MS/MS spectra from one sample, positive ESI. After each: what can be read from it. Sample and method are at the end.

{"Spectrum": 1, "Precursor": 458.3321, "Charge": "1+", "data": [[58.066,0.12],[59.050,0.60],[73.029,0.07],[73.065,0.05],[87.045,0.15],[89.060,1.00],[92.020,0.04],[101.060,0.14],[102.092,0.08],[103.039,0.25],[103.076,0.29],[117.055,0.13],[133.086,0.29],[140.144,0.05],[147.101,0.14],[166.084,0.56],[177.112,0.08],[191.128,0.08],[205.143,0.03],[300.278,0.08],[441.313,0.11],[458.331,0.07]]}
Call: C21H48NO9+; most likely C21H44O9 as [M+NH4]+. No structure assigned. Likely class: Organooxygen compounds. Estimated probability 0.94. Eluted at 1.8 min.
Chance of each structure for C21H44O9 [M+NH4]+: CCCCOCCOCCOCCOCCOCCOCCOCCOCCOC 14% | none of these 86%
Annotated peaks: m/z 59.050 C3H7O+ | m/z 73.029 C3H5O2+ | m/z 73.065 C4H9O+ | m/z 87.045 C4H7O2+ | m/z 89.060 C4H9O2+ | m/z 101.060 C5H9O2+ | m/z 103.039 C4H7O3+ | m/z 103.076 C5H11O2+ | m/z 117.055 C5H9O3+ | m/z 133.086 C6H13O3+ | m/z 147.101 C7H15O3+ | m/z 177.112 C8H17O4+ | m/z 191.128 C9H19O4+ | m/z 458.331 precursor

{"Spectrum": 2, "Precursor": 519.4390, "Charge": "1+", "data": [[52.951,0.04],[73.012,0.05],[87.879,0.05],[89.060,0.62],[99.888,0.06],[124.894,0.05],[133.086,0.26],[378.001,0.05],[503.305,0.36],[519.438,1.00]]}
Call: C31H60NaO4+; most likely C31H60O4 as [M+Na]+. No structure assigned. This ion alone may not settle the call. Estimated probability 0.91. Eluted at 0.6 min.

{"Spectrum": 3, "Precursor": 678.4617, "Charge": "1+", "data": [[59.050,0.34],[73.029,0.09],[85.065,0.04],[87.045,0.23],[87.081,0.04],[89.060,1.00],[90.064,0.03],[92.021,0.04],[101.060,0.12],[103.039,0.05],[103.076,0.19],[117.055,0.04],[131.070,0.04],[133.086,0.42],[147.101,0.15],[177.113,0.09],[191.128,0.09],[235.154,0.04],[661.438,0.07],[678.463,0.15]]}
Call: C31H68NO14+; most likely C31H64O14 as [M+NH4]+. No structure assigned. Estimated probability 0.94. Eluted at 1.8 min.
Annotated peaks: m/z 59.050 C3H7O+ | m/z 73.029 C3H5O2+ | m/z 85.065 C5H9O+ | m/z 87.045 C4H7O2+ | m/z 89.060 C4H9O2+ | m/z 101.060 C5H9O2+ | m/z 103.039 C4H7O3+ | m/z 103.076 C5H11O2+ | m/z 131.070 C6H11O3+ | m/z 133.086 C6H13O3+ | m/z 147.101 C7H15O3+ | m/z 177.113 C8H17O4+ | m/z 191.128 C9H19O4+ | m/z 661.438 C31H65O14+ loss of NH3 | m/z 678.463 precursor

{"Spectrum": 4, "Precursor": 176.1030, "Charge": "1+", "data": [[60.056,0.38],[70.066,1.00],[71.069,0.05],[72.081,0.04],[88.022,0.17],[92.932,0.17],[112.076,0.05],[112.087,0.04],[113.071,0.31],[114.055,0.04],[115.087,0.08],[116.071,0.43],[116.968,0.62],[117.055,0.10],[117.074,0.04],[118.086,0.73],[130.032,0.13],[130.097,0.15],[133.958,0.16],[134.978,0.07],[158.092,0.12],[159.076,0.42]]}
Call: C6H14N3O3+; most likely C6H13N3O3 as [M+H]+. No structure assigned. Estimated probability 0.92. Eluted at 1.6 min.
Chance of each structure for C6H13N3O3 [M+H]+: Citrulline, NC(=O)NCCCC(N)C(=O)O 34% | 5-Guanidino-2-hydroxypentanoic acid, N=C(N)NCCCC(O)C(=O)O 6% | none of these 60%
Annotated peaks: m/z 70.066 C4H8N+ | m/z 113.071 C5H9N2O+ loss of CH5NO2 | m/z 114.055 C5H8NO2+ loss of CH6N2O | m/z 115.087 C5H11N2O+ loss of CH3NO2 | m/z 116.071 C5H10NO2+ loss of CH4N2O | m/z 117.055 C5H9O3+ loss of CH5N3 | m/z 118.086 C5H12NO2+ loss of CH2N2O | m/z 130.097 C5H12N3O+ loss of CH2O2 | m/z 158.092 C6H12N3O2+ loss of H2O | m/z 159.076 C6H11N2O3+ loss of NH3

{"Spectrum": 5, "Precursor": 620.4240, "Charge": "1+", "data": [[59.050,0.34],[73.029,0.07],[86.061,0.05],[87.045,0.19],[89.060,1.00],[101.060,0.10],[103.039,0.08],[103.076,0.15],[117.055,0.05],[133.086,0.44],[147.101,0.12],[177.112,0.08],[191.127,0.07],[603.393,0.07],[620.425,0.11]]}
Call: C28H62NO13+; most likely C28H58O13 as [M+NH4]+. No structure assigned. Likely class: Organooxygen compounds. Estimated probability 0.97. Eluted at 1.8 min.
Annotated peaks: m/z 59.050 C3H7O+ | m/z 73.029 C3H5O2+ | m/z 87.045 C4H7O2+ | m/z 89.060 C4H9O2+ | m/z 101.060 C5H9O2+ | m/z 103.039 C4H7O3+ | m/z 103.076 C5H11O2+ | m/z 117.055 C5H9O3+ | m/z 133.086 C6H13O3+ | m/z 147.101 C7H15O3+ | m/z 177.112 C8H17O4+ | m/z 620.425 precursor

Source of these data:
Species: Homo sapiens
Acquired on: Q-Exactive MS
Study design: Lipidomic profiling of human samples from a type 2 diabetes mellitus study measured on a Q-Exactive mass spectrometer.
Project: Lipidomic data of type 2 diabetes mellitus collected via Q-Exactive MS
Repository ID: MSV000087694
